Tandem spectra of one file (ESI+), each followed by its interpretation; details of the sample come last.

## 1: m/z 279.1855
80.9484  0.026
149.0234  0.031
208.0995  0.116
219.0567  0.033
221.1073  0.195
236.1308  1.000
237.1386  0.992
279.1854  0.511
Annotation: C19H23N2+; most likely C19H22N2 as [M+H]+. No structure assigned. Elutes at 8.1 min.
Annotated peaks: 208.0995 C14H12N2+•; 221.1073 C15H13N2+; 236.1308 C16H16N2+•; 237.1386 C16H17N2+; 279.1854 precursor
Possible structures for C19H22N2 [M+H]+ (probability): 0.10 CCN(c1ccc(-c2cc3ccccc3[nH]2)cc1)C(C)C (in silico); 0.90 none of these

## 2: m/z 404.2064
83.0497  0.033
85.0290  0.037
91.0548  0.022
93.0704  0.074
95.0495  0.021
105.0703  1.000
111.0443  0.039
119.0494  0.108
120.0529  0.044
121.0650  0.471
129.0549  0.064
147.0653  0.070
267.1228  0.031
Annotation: C22H30NO6+; most likely C22H26O6 as [M+NH4]+. No structure assigned. Elutes at 8.4 min.
Annotated peaks: 93.0704 C7H9+; 105.0703 C8H9+; 119.0494 C8H7O+; 121.0650 C8H9O+; 129.0549 C6H9O3+; 147.0653 C6H11O4+
Possible structures for C22H26O6 [M+NH4]+ (probability): 0.47 Cc1ccc(C2OC3COC(c4ccc(C)cc4)OC3C(C(O)CO)O2)cc1; 0.09 Cc1ccc(C2OCC(C(O)C(O)C3COC(c4ccc(C)cc4)O3)O2)cc1; 0.04 Cc1ccccc1C1OC2COC(c3ccccc3C)OC2C(C(O)CO)O1; 0.03 Cc1ccc(C2OCC(C3OC(c4ccc(C)cc4)OC3C(O)CO)O2)cc1; 0.37 none of these

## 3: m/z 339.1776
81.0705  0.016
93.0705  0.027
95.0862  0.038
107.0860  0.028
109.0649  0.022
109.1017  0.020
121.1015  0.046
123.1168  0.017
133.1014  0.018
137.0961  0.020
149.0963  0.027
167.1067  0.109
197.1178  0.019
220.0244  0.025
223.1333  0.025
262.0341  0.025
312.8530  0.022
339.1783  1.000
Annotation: Ion formula C16H28NaO6+; adduct and structure open. Another ion of the same compound would help confirm this. Elutes at 8.4 min.
Annotated peaks: 81.0705 C6H9+; 93.0705 C7H9+; 95.0862 C7H11+; 107.0860 C8H11+; 109.0649 C7H9O+; 109.1017 C8H13+; 121.1015 C9H13+; 123.1168 C9H15+; 133.1014 C10H13+; 137.0961 C9H13O+; 149.0963 C10H13O+; 167.1067 C10H15O2+; 197.1178 C11H17O3+; 223.1333 C13H19O3+; 339.1783 precursor

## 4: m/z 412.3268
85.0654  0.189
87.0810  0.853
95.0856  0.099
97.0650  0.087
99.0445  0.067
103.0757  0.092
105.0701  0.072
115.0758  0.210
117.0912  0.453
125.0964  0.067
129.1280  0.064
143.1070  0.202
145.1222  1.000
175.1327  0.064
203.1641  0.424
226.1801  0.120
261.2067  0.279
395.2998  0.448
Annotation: C20H46NO7+; most likely C20H42O7 as [M+NH4]+. No structure assigned. Likely class: Organooxygen compounds. Elutes at 8.5 min.
Annotated peaks: 85.0654 C5H9O+; 87.0810 C5H11O+; 95.0856 C7H11+; 97.0650 C6H9O+; 99.0445 C5H7O2+; 103.0757 C5H11O2+; 105.0701 C8H9+; 115.0758 C6H11O2+; 117.0912 C6H13O2+; 125.0964 C8H13O+; 129.1280 C8H17O+; 143.1070 C8H15O2+; 145.1222 C8H17O2+; 175.1327 C9H19O3+; 203.1641 C11H23O3+; 226.1801 C13H24NO2+
Possible structures for C20H42O7 [M+NH4]+ (probability): 0.18 CCOCC(C)OCC(C)OCC(C)OCC(C)OCC(C)OCC(C)O; 0.03 CCOC(C)COC(C)COC(C)COC(C)COC(C)COC(C)CO; 0.79 none of these

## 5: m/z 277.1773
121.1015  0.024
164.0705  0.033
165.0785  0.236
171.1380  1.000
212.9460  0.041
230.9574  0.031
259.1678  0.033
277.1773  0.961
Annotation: Ion formula C15H26NaO3+; adduct and structure open. Another ion of the same compound would help confirm this. Elutes at 8.6 min.
Annotated peaks: 171.1380 C10H19O2+; 277.1773 precursor

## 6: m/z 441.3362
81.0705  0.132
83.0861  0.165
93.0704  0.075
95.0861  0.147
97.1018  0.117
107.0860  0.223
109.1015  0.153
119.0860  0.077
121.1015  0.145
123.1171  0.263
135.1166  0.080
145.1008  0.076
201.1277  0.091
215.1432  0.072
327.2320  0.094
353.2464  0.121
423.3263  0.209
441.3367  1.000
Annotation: Ion formula C29H45O3+; adduct and structure open. Elutes at 9.1 min.
Annotated peaks: 81.0705 C6H9+; 83.0861 C6H11+; 93.0704 C7H9+; 95.0861 C7H11+; 97.1018 C7H13+; 107.0860 C8H11+; 109.1015 C8H13+; 119.0860 C9H11+; 121.1015 C9H13+; 123.1171 C9H15+; 135.1166 C10H15+; 145.1008 C11H13+; 201.1277 C14H17O+; 215.1432 C15H19O+; 327.2320 C22H31O2+; 423.3263 C29H43O2+; 441.3367 precursor

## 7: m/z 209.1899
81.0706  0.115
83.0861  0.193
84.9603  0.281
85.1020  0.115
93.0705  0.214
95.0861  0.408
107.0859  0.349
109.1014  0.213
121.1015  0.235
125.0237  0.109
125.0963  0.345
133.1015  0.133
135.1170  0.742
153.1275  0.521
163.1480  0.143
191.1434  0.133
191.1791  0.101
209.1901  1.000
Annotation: Ion formula C14H25O+; adduct and structure open. Elutes at 9.3 min.
Annotated peaks: 81.0706 C6H9+; 83.0861 C6H11+; 85.1020 C6H13+; 93.0705 C7H9+; 95.0861 C7H11+; 107.0859 C8H11+; 109.1014 C8H13+; 121.1015 C9H13+; 125.0963 C8H13O+; 135.1170 C10H15+; 153.1275 C10H17O+; 163.1480 C12H19+; 209.1901 precursor

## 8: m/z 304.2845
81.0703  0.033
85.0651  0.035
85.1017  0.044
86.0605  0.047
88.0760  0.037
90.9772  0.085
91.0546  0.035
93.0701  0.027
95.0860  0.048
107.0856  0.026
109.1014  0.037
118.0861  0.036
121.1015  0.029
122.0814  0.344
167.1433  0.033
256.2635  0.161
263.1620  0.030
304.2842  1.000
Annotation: Best ion formula, uncertain: C17H38NO3+. Elutes at 9.4 min.
Annotated peaks: 81.0703 C6H9+; 85.0651 C5H9O+; 85.1017 C6H13+; 86.0605 C4H8NO+; 88.0760 C4H10NO+; 91.0546 C7H7+; 93.0701 C7H9+; 95.0860 C7H11+; 107.0856 C8H11+; 109.1014 C8H13+; 118.0861 C5H12NO2+; 121.1015 C9H13+; 122.0814 C4H12NO3+; 167.1433 C11H19O+; 256.2635 C16H34NO+; 304.2842 precursor

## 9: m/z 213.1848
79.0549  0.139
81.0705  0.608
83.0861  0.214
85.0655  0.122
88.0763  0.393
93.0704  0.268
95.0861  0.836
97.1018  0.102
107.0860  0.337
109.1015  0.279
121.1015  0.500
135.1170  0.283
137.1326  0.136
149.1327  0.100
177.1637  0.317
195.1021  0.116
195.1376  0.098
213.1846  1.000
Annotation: C13H25O2+; most likely C13H24O2 as [M+H]+. No structure assigned. Elutes at 9.5 min.
Annotated peaks: 79.0549 C6H7+; 81.0705 C6H9+; 83.0861 C6H11+; 85.0655 C5H9O+; 93.0704 C7H9+; 95.0861 C7H11+; 97.1018 C7H13+; 107.0860 C8H11+; 109.1015 C8H13+; 135.1170 C10H15+; 137.1326 C10H17+; 149.1327 C11H17+; 177.1637 C13H21+; 213.1846 precursor

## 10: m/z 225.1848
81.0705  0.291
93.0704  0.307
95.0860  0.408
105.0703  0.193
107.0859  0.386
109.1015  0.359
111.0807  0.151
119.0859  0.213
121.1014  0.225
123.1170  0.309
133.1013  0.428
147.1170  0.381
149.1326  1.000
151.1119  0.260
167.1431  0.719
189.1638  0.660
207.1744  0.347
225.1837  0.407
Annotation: Ion formula C14H25O2+; adduct and structure open. Elutes at 9.5 min.
Annotated peaks: 81.0705 C6H9+; 93.0704 C7H9+; 95.0860 C7H11+; 105.0703 C8H9+; 107.0859 C8H11+; 109.1015 C8H13+; 111.0807 C7H11O+; 119.0859 C9H11+; 121.1014 C9H13+; 123.1170 C9H15+; 147.1170 C11H15+; 149.1326 C11H17+; 151.1119 C10H15O+; 167.1431 C11H19O+; 189.1638 C14H21+; 207.1744 C14H23O+; 225.1837 precursor

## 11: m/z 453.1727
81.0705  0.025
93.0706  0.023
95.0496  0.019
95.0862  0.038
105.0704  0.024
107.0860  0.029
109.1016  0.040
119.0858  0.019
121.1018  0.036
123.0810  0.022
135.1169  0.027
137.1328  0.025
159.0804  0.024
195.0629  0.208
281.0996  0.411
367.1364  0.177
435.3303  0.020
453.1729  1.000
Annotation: C20H30NaO10+; most likely C20H30O10 as [M+Na]+. No structure assigned. Elutes at 9.6 min.
Annotated peaks: 81.0705 C6H9+; 93.0706 C7H9+; 95.0496 C6H7O+; 95.0862 C7H11+; 105.0704 C8H9+; 107.0860 C8H11+; 109.1016 C8H13+; 119.0858 C9H11+; 121.1018 C9H13+; 123.0810 C8H11O+; 135.1169 C10H15+; 137.1328 C10H17+; 159.0804 C11H11O+; 195.0629 C8H12NaO4+; 281.0996 C12H18NaO6+; 453.1729 precursor
Possible structures for C20H30O10 [M+Na]+ (probability): 0.28 CC1CC(=O)OC(C)CC(=O)OC(C)CC(=O)OC(C)CC(=O)OC(C)CC(=O)O1; 0.10 CCC1OC(=O)C(CC)OC(=O)C(CC)OC(=O)C(CC)OC(=O)C(CC)OC1=O; 0.62 none of these

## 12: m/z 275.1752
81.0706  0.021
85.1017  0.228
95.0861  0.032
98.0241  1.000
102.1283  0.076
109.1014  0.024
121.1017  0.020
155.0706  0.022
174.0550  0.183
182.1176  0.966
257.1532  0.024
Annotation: C16H23N2O2+; most likely C16H22N2O2 as [M+H]+. No structure assigned. Likely class: Benzene and substituted derivatives. Elutes at 9.6 min.
Annotated peaks: 85.1017 C6H13+; 98.0241 C4H4NO2+; 102.1283 C6H16N+; 174.0550 C10H8NO2+; 182.1176 C10H16NO2+

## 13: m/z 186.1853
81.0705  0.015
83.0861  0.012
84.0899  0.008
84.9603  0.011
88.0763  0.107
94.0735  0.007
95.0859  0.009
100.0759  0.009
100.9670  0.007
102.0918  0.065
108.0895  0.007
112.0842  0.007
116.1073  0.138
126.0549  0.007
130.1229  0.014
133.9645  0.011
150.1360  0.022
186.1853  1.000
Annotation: C11H24NO+; most likely C11H23NO as [M+H]+. No structure assigned. Elutes at 9.7 min.
Annotated peaks: 81.0705 C6H9+; 83.0861 C6H11+; 88.0763 C4H10NO+; 95.0859 C7H11+; 100.0759 C5H10NO+; 102.0918 C5H12NO+; 116.1073 C6H14NO+; 130.1229 C7H16NO+; 186.1853 precursor
Possible structures for C11H23NO [M+H]+ (probability): 0.49 undecanamide, CCCCCCCCCCC(N)=O; 0.51 none of these

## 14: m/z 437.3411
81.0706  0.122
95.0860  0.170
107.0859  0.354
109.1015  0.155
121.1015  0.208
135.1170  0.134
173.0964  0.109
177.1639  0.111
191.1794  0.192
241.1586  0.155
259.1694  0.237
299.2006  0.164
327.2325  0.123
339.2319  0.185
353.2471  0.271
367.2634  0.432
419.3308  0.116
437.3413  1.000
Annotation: Ion formula C30H45O2+; adduct and structure open. Elutes at 9.7 min.
Annotated peaks: 81.0706 C6H9+; 95.0860 C7H11+; 107.0859 C8H11+; 109.1015 C8H13+; 121.1015 C9H13+; 135.1170 C10H15+; 173.0964 C12H13O+; 177.1639 C13H21+; 191.1794 C14H23+; 241.1586 C17H21O+; 259.1694 C17H23O2+; 299.2006 C20H27O2+; 327.2325 C22H31O2+; 367.2634 C25H35O2+; 437.3413 precursor

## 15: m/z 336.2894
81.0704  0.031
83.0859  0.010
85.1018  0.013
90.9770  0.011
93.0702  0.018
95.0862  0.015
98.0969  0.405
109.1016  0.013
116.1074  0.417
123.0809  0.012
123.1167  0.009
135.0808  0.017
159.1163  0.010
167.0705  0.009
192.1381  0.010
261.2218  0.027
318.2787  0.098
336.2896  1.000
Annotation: C21H38NO2+; most likely C21H37NO2 as [M+H]+. No structure assigned. Elutes at 9.8 min.
Annotated peaks: 81.0704 C6H9+; 93.0702 C7H9+; 98.0969 C6H12N+; 116.1074 C6H14NO+; 135.0808 C9H11O+; 261.2218 C18H29O+; 336.2896 precursor

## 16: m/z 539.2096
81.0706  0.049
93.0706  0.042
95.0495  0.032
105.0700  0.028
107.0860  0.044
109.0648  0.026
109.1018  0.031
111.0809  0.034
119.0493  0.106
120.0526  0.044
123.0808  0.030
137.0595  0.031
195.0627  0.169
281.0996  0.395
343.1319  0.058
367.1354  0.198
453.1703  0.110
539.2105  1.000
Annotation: Ion formula C24H36NaO12+; adduct and structure open. Elutes at 9.8 min.
Annotated peaks: 81.0706 C6H9+; 93.0706 C7H9+; 95.0495 C6H7O+; 105.0700 C8H9+; 107.0860 C8H11+; 109.0648 C7H9O+; 109.1018 C8H13+; 111.0809 C7H11O+; 119.0493 C8H7O+; 123.0808 C8H11O+; 137.0595 C8H9O2+; 195.0627 C8H12NaO4+; 281.0996 C12H18NaO6+; 539.2105 precursor

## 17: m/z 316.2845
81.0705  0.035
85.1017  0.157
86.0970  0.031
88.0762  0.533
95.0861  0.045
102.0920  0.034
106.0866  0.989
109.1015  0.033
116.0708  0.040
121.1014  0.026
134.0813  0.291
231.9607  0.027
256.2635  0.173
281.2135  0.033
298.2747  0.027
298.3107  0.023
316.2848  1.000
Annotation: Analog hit: Thr-C14:0 | CCCCCCCCCCCCCC(=O)NC(C(=O)O)C(C)O | [M+H]+ | delta -13.9793 | +H2 -O. 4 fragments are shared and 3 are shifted. Formula C18H37NO3, [M+H]+. The formula is firmer than the structure. Elutes at 9.8 min.
Annotated peaks: 81.0705 C6H9+; 85.1017 C6H13+; 88.0762 C4H10NO+; 95.0861 C7H11+; 106.0866 C4H12NO2+; 109.1015 C8H13+; 298.2747 C18H36NO2+; 316.2848 precursor

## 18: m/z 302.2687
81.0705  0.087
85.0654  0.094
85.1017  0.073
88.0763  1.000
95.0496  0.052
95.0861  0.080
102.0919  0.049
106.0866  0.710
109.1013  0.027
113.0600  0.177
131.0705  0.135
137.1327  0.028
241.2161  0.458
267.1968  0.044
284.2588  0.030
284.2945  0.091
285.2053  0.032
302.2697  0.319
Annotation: Ion formula C17H36NO3+; adduct and structure open. Elutes at 9.9 min.
Annotated peaks: 81.0705 C6H9+; 85.0654 C5H9O+; 85.1017 C6H13+; 95.0496 C6H7O+; 95.0861 C7H11+; 113.0600 C6H9O2+; 131.0705 C6H11O3+; 241.2161 C15H29O2+; 302.2697 precursor

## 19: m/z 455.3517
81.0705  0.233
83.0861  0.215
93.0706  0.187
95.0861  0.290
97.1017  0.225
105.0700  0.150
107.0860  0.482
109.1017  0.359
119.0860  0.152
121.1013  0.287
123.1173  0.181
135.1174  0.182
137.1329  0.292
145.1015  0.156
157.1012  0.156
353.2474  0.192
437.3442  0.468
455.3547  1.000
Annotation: Ion formula C30H47O3+; adduct and structure open. Elutes at 10.0 min.
Annotated peaks: 81.0705 C6H9+; 83.0861 C6H11+; 93.0706 C7H9+; 95.0861 C7H11+; 97.1017 C7H13+; 105.0700 C8H9+; 107.0860 C8H11+; 109.1017 C8H13+; 119.0860 C9H11+; 121.1013 C9H13+; 123.1173 C9H15+; 135.1174 C10H15+; 137.1329 C10H17+; 145.1015 C11H13+; 157.1012 C12H13+; 437.3442 C30H45O2+; 455.3547 precursor

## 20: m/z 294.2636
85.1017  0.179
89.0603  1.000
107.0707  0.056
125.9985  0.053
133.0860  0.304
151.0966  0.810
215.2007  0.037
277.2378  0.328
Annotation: C15H36NO4+; most likely C15H32O4 as [M+NH4]+. No structure assigned. Elutes at 10.0 min.
Annotated peaks: 85.1017 C6H13+; 107.0707 C4H11O3+; 151.0966 C6H15O4+; 277.2378 C15H33O4+
Possible structures for C15H32O4 [M+NH4]+ (probability): 0.45 2-[2-(2-nonoxyethoxy)ethoxy]ethanol, CCCCCCCCCOCCOCCOCCO; 0.04 2-[2-[2-(7-methyloctoxy)ethoxy]ethoxy]ethanol, CC(C)CCCCCCOCCOCCOCCO; 0.51 none of these

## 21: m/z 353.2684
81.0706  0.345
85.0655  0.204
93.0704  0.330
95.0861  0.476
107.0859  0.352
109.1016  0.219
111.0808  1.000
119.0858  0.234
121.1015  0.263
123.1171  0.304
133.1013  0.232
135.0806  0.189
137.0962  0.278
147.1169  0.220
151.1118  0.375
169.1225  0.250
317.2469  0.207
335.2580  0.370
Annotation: C21H37O4+; most likely C21H36O4 as [M+H]+. No structure assigned. Elutes at 10.1 min.
Annotated peaks: 81.0706 C6H9+; 85.0655 C5H9O+; 93.0704 C7H9+; 95.0861 C7H11+; 107.0859 C8H11+; 109.1016 C8H13+; 111.0808 C7H11O+; 119.0858 C9H11+; 121.1015 C9H13+; 123.1171 C9H15+; 133.1013 C10H13+; 135.0806 C9H11O+; 137.0962 C9H13O+; 147.1169 C11H15+; 151.1118 C10H15O+; 169.1225 C10H17O2+

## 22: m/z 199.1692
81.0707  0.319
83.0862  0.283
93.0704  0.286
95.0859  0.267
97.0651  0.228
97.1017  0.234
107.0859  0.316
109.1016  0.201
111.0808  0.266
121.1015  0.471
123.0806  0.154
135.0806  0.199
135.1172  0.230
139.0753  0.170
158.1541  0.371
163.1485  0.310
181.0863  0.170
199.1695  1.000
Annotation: Ion formula C12H23O2+; adduct and structure open. Elutes at 10.1 min.
Annotated peaks: 81.0707 C6H9+; 83.0862 C6H11+; 93.0704 C7H9+; 95.0859 C7H11+; 97.0651 C6H9O+; 97.1017 C7H13+; 107.0859 C8H11+; 109.1016 C8H13+; 111.0808 C7H11O+; 121.1015 C9H13+; 135.1172 C10H15+; 163.1485 C12H19+; 199.1695 precursor

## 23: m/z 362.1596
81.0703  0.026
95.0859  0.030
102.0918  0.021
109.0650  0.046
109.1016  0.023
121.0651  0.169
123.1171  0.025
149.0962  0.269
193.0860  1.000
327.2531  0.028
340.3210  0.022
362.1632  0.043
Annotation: C19H24NO6+; most likely C19H20O6 as [M+NH4]+. No structure assigned. Likely class: Benzene and substituted derivatives. Elutes at 10.2 min.
Annotated peaks: 109.0650 C7H9O+; 121.0651 C8H9O+; 149.0962 C10H13O+; 193.0860 C11H13O3+; 362.1632 precursor
Possible structures for C19H20O6 [M+NH4]+ (probability): 0.21 COC(=O)Oc1ccc(C(C)(C)c2ccc(OC(=O)OC)cc2)cc1; 0.79 none of these

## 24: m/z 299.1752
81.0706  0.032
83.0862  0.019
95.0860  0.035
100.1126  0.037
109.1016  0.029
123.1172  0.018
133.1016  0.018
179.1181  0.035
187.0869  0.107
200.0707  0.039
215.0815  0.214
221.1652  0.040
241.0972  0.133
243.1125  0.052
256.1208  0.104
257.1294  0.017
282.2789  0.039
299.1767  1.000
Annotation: Ion formula C18H23N2O2+; adduct and structure open. Likely class: Organonitrogen compounds. Elutes at 10.2 min.
Annotated peaks: 81.0706 C6H9+; 83.0862 C6H11+; 95.0860 C7H11+; 100.1126 C6H14N+; 109.1016 C8H13+; 123.1172 C9H15+; 133.1016 C10H13+; 179.1181 C10H15N2O+; 187.0869 C11H11N2O+; 200.0707 C12H10NO2+; 215.0815 C12H11N2O2+; 241.0972 C14H13N2O2+; 256.1208 C15H16N2O2+•; 257.1294 C15H17N2O2+; 299.1767 precursor

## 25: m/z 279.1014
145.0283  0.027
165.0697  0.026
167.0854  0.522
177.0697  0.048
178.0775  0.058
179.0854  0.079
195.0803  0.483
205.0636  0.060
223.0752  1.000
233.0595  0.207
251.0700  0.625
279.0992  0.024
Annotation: C18H15O3+; most likely C18H14O3 as [M+H]+. No structure assigned. Elutes at 10.2 min.
Annotated peaks: 167.0854 C13H11+; 177.0697 C14H9+; 179.0854 C14H11+; 195.0803 C14H11O+; 223.0752 C15H11O2+; 279.0992 precursor
Possible structures for C18H14O3 [M+H]+ (probability): 0.34 2-ethoxy-3-phenylnaphthalene-1,4-dione, CCOC1=C(c2ccccc2)C(=O)c2ccccc2C1=O; 0.12 2-ethoxy-6-phenylnaphthalene-1,4-dione, CCOC1=CC(=O)c2cc(-c3ccccc3)ccc2C1=O; 0.05 2-(4-ethoxyphenyl)naphthalene-1,4-dione, CCOc1ccc(C2=CC(=O)c3ccccc3C2=O)cc1; 0.03 2-ethoxy-5-phenylnaphthalene-1,4-dione, CCOC1=CC(=O)c2c(cccc2-c2ccccc2)C1=O; 0.46 none of these

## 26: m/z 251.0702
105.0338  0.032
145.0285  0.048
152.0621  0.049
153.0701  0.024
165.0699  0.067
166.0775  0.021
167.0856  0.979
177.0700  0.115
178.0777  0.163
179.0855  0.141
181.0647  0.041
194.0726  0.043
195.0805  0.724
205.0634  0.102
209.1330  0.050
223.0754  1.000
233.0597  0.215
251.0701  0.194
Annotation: C16H11O3+; most likely C16H10O3 as [M+H]+. No structure assigned. Elutes at 10.2 min.
Annotated peaks: 145.0285 C9H5O2+; 165.0699 C13H9+; 167.0856 C13H11+; 177.0700 C14H9+; 178.0777 C14H10+•; 179.0855 C14H11+; 181.0647 C13H9O+; 195.0805 C14H11O+; 223.0754 C15H11O2+; 233.0597 C16H9O2+; 251.0701 precursor
Possible structures for C16H10O3 [M+H]+ (probability): 0.18 2-oxo-3-phenylchromene-4-carbaldehyde, O=Cc1c(-c2ccccc2)c(=O)oc2ccccc12; 0.09 2,3-Diphenylmaleic anhydride, O=C1OC(=O)C(c2ccccc2)=C1c1ccccc1; 0.05 1-oxo-4-phenylisochromene-3-carbaldehyde, O=Cc1oc(=O)c2ccccc2c1-c1ccccc1; 0.03 O=Cc1ccccc1-c1cc2ccccc2oc1=O (in silico); 0.65 none of these

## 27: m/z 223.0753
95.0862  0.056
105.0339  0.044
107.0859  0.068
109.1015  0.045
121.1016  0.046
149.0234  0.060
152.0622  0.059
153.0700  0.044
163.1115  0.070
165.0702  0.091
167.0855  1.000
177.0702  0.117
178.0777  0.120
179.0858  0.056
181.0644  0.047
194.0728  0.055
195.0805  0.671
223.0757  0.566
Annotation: Ion formula C15H11O2+; adduct and structure open. Elutes at 10.2 min.
Annotated peaks: 105.0339 C7H5O+; 153.0700 C12H9+; 165.0702 C13H9+; 167.0855 C13H11+; 177.0702 C14H9+; 178.0777 C14H10+•; 179.0858 C14H11+; 181.0644 C13H9O+; 195.0805 C14H11O+; 223.0757 precursor

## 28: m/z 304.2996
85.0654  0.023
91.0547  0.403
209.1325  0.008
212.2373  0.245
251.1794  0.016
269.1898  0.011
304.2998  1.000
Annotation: Ion formula C21H38N+; adduct and structure open. Elutes at 10.2 min.
Annotated peaks: 91.0547 C7H7+; 212.2373 C14H30N+; 304.2998 precursor

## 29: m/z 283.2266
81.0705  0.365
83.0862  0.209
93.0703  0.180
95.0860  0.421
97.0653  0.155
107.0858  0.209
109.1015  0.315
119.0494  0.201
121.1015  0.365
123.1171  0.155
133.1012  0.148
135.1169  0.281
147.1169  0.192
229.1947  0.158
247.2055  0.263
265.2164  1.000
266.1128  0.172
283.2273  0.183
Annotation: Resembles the [M+H]+ spectrum of FA 18:2;O (m/z 297.2424); the precursor differs by -CH2. (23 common, 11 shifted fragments) Ion C17H31O3+, neutral C17H30O3. Probably one CH2 fewer (demethylated form or lower homolog); the site is not known. The link is tentative. Elutes at 10.3 min.
Annotated peaks: 81.0705 C6H9+; 83.0862 C6H11+; 93.0703 C7H9+; 95.0860 C7H11+; 97.0653 C6H9O+; 107.0858 C8H11+; 109.1015 C8H13+; 121.1015 C9H13+; 123.1171 C9H15+; 133.1012 C10H13+; 135.1169 C10H15+; 147.1169 C11H15+; 247.2055 C17H27O+; 265.2164 C17H29O2+; 283.2273 precursor

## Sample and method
Species named by the depositors: Lingulodinium
Mass spectrometer: Q Exactive
Material: sea spray aerosol (PPL extracted)
Setting: coastal pier, red tide bloom
Method: positive mode
Project: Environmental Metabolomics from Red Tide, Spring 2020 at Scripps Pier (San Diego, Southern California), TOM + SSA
